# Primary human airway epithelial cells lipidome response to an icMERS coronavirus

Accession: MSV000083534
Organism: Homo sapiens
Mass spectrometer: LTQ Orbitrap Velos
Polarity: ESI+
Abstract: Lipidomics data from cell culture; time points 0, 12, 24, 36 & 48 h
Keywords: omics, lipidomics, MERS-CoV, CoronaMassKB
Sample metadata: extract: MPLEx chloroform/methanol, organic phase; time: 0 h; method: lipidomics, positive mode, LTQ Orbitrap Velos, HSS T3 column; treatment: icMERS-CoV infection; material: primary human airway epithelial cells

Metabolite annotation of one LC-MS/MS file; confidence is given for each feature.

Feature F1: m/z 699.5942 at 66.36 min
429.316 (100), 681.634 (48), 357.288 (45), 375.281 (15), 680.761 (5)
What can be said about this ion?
No annotation.

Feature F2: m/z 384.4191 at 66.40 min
328.357 (100, C21H46NO+ loss of C4H8), 384.416 (4, precursor), 310.346 (3)
What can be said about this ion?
The ion is C25H54NO+.

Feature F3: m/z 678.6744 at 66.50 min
660.665 (100, C44H86NO2+ loss of H2O), 284.295 (30, C18H38NO+), 312.326 (19, C20H42NO+), 266.284 (16, C18H36N+), 294.315 (10, C20H40N+), 642.654 (8, C44H84NO+ loss of 2 H2O), 302.305 (5, C18H40NO2+), 95.086 (4, C7H11+), 109.101 (3)
What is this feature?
Likely formula C44H87NO3 ([M+H]+, ion C44H88NO3+).

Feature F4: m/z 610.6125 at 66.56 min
300.289 (100, C18H38NO2+), 354.373 (86, C23H48NO+), 282.279 (82, C18H36NO+), 610.614 (50, precursor), 592.601 (14, C39H78NO2+ loss of H2O), 270.279 (9, C17H36NO+), 355.070 (9), 264.268 (6, C18H34N+), 252.268 (6, C17H34N+), 574.592 (4, C39H76NO+ loss of 2 H2O)
What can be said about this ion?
[M+H]+ of Cer 39:0;O2, C39H79NO3.

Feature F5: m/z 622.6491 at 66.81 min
604.639 (100, C41H82NO+ loss of H2O), 323.330 (96, C22H43O+), 267.268 (80, C18H35O+), 622.648 (46, precursor), 298.310 (23, C19H40NO+), 268.300 (23, C18H38N+), 354.373 (23, C23H48NO+), 312.326 (20, C20H42NO+), 280.299 (14, C19H38N+), 284.295 (11, C18H38NO+)
What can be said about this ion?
Likely formula C41H83NO2 ([M+H]+, ion C41H84NO2+).
